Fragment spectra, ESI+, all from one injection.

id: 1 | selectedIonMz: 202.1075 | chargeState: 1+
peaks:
86.060|1371
97.065|1340 C6H9O+
99.044|1466 C5H7O2+
109.065|788 C7H9O+ (loss of C2H7NO3)
111.080|931 C7H11O+ (loss of C2H5NO3)
113.096|687 C7H13O+ (loss of C2H3NO3)
121.065|1542 C8H9O+ (loss of CH7NO3)
125.060|10000 C7H9O2+ (loss of C2H7NO2)
126.063|798
139.075|2493 C8H11O2+ (loss of CH5NO2)
149.060|1814 C9H9O2+ (loss of 2 H2O + NH3)
167.070|4595 C9H11O3+ (loss of H2O + NH3)
185.081|7124 C9H13O4+ (loss of NH3)
202.107|1070 C9H16NO4+ precursor
Call: The ion is C9H16NO4+. Confidence 1.00. RT = 56 s

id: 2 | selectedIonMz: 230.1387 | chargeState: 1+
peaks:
61.040|901
97.065|975 C6H9O+
105.070|542 C8H9+
123.080|678 C8H11O+
125.060|947 C7H9O2+
133.065|566 C9H9O+ (loss of C2H11NO3)
150.091|490 C9H12NO+ (loss of C2H8O3)
151.075|3184 C9H11O2+ (loss of C2H9NO2)
152.079|485
167.070|10000 C9H11O3+ (loss of C2H9NO)
168.074|1248
168.101|512 C9H14NO2+ (loss of C2H6O2)
169.086|4121 C9H13O3+ (loss of C2H7NO)
170.090|634
Call: Ion C11H20NO4+, likely [M+NH4]+ of C11H16O4; structure open. Confidence 0.97. RT = 56 s

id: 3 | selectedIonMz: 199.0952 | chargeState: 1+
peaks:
74.097|2395
86.060|4060
95.049|7056 C6H7O+
123.044|3052 C7H7O2+ (loss of C3H8O2)
128.951|6133
136.076|4187
138.128|2235
139.075|2152 C8H11O2+ (loss of C2H4O2)
140.047|10000 C7H8O3+•
146.961|3877
153.091|2505 C9H13O2+ (loss of CH2O2)
155.070|2773 C8H11O3+ (loss of C2H4O)
158.961|2169
164.071|9751
Call: Ion C10H15O4+, likely [M+H]+ of C10H14O4; structure open. Confidence 0.96. RT = 60 s

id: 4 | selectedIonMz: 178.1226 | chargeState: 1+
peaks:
58.066|1788 C3H8N+
73.029|966
91.054|1388 C7H7+ (loss of C4H9NO)
105.034|982 C7H5O+ (loss of C4H11N)
119.049|4753 C8H7O+ (loss of C3H9N)
120.053|459
128.951|1423
135.946|685
136.076|5029 C8H10NO+ (loss of C3H6)
137.079|440
142.094|800
146.962|1078
149.012|678
178.123|10000 C11H16NO+ precursor
Call: The ion is C11H16NO+. Confidence 1.00. RT = 74 s.
Candidates, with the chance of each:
Deterenol, CC(C)NCC(O)c1ccc(O)cc1 as [M+H-H2O]+: 0.16
trimethyl(phenacyl)azanium, C[N+](C)(C)CC(=O)c1ccccc1 as [M]+: 0.09
something else: 0.75

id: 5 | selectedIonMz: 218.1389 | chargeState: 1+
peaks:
87.044|10000 C4H7O2+
95.049|4073 C6H7O+
95.086|3066 C7H11+
111.044|3868 C6H7O2+
123.080|4375 C8H11O+ (loss of C2H9NO3)
137.060|5156 C8H9O2+ (loss of C2H11NO2)
141.091|3944 C8H13O2+ (loss of C2H7NO2)
155.070|4497 C8H11O3+ (loss of C2H9NO)
165.092|4868 C10H13O2+ (loss of 2 H2O + NH3)
172.953|3286
173.081|3396 C8H13O4+ (loss of C2H7N)
182.090|5497
183.102|6042 C10H15O3+ (loss of H2O + NH3)
194.944|7590
Call: The ion is C10H20NO4+. Confidence 0.93. RT = 80 s

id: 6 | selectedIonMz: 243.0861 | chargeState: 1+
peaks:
85.029|1891 C4H5O2+
95.049|1068 C6H7O+
123.044|1362 C7H7O2+
137.060|1554 C8H9O2+
140.047|5083 C7H8O3+•
155.070|10000 C8H11O3+ (loss of C3H4O3)
165.055|1736 C9H9O3+ (loss of C2H6O3)
179.071|1037 C10H11O3+ (loss of CH2O2 + H2O)
181.050|5815 C9H9O4+ (loss of C2H6O2)
193.050|2627 C10H9O4+ (loss of CH6O2)
195.065|1198 C10H11O4+ (loss of CH4O2)
207.065|2312 C11H11O4+ (loss of 2 H2O)
225.076|1759 C11H13O5+ (loss of H2O)
243.086|1522 C11H15O6+ precursor
Call: Ion C11H15O6+, likely [M+H]+ of C11H14O6; structure open. Class: Organooxygen compounds. Confidence 0.97. RT = 82 s.
Candidates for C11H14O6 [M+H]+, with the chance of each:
2,3-dihydroxy-1-(4-hydroxy-3,5-dimethoxyphenyl)propan-1-one, COc1cc(C(=O)C(O)CO)cc(OC)c1O: 0.48
methyl 2-hydroxy-2-(4-hydroxy-3,5-dimethoxyphenyl)acetate, COC(=O)C(O)c1cc(OC)c(O)c(OC)c1: 0.04
something else: 0.48

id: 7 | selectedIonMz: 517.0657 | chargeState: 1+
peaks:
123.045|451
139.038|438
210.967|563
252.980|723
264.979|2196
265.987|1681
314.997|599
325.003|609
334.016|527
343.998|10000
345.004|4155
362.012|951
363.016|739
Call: Unassigned. RT = 88 s

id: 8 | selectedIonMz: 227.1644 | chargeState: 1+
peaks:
69.034|1611 C4H5O+
71.049|1760 C4H7O+
99.044|2822 C5H7O2+
109.065|2201 C7H9O+
109.101|2349 C8H13+
123.080|3242 C8H11O+
125.060|3845 C7H9O2+
125.096|10000 C8H13O+
149.096|1568 C10H13O+ (loss of C3H10O2)
151.112|2433 C10H15O+ (loss of C3H8O2)
153.055|3138
167.070|2555
167.107|1682 C10H15O2+ (loss of C3H8O)
209.154|3068 C13H21O2+ (loss of H2O)
Call: The ion is C13H23O3+. Confidence 1.00. RT = 94 s

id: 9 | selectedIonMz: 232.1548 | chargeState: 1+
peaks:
71.049|807 C4H7O+
97.028|312
107.049|868 C7H7O+
107.086|312
109.065|464 C7H9O+
133.101|504 C10H13+ (loss of CH9NO4)
137.096|483 C9H13O+ (loss of C2H9NO3)
153.091|396
161.096|1510 C11H13O+ (loss of H9NO3)
179.107|10000 C11H15O2+ (loss of 2 H2O + NH3)
180.110|1409
195.115|455
197.117|3518 C11H17O3+ (loss of H2O + NH3)
198.121|346
Call: Ion C11H22NO4+, likely [M+NH4]+ of C11H18O4; structure open. Confidence 0.99. RT = 94 s

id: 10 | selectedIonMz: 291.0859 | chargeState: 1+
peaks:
123.044|5649 C7H7O2+
124.047|490
139.039|10000 C7H7O3+
140.042|668
147.044|1637 C9H7O2+
161.060|533 C10H9O2+
165.055|1844 C9H9O3+
207.065|766 C11H11O4+ (loss of C4H4O2)
209.117|679
227.127|647
237.112|500
239.128|744
255.122|581
291.085|844 C15H15O6+ precursor
Call: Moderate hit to epicatechin, c1cc(C2Oc3cc(O)cc(O)c3CC2O)cc(O)c1O; C15H14O6 as [M+H]+. The formula is firmer than the structure. The isomer 3`,4,4`,5,7-Pentahydroxyflavan (Oc1cc(O)c2c(c1)OC(c1ccc(O)c(O)c1)CC2O) fits about as well. Belongs to Flavonoids. RT = 97 s

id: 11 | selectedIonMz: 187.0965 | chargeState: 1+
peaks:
79.054|887 C6H7+
81.070|1613 C6H9+
95.086|2993 C7H11+ (loss of C2H4O4)
96.089|235
97.065|280
105.070|1034 C8H9+ (loss of CH6O4)
123.080|10000 C8H11O+ (loss of CH2O2 + H2O)
124.084|956
125.060|260
141.091|1311 C8H13O2+ (loss of CH2O2)
151.075|3677 C9H11O2+ (loss of 2 H2O)
152.079|406
169.086|1725 C9H13O3+ (loss of H2O)
187.097|887 C9H15O4+ precursor
Call: The ion is C9H15O4+. Confidence 1.00. RT = 103 s

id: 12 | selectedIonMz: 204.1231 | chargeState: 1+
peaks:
79.054|585 C6H7+
81.070|1241 C6H9+
95.086|1556 C7H11+
97.065|298
105.070|790 C8H9+ (loss of CH9NO4)
123.081|10000 C8H11O+ (loss of CH7NO3)
124.084|931
141.091|2253 C8H13O2+ (loss of CH5NO2)
151.076|8618 C9H11O2+ (loss of 2 H2O + NH3)
152.079|891
169.086|7090 C9H13O3+ (loss of H2O + NH3)
170.089|895
187.097|8984 C9H15O4+ (loss of NH3)
188.100|1086
Call: The ion is C9H18NO4+. Confidence 1.00. RT = 104 s

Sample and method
Sample origin: Homo sapiens
Acquired on: Q Exactive
Study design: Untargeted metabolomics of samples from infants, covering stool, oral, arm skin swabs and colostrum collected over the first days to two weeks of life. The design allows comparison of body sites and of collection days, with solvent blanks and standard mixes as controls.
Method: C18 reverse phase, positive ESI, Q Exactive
Extract: ethanol-water (9:1)
Time: day 4
Material: oral cavity swab
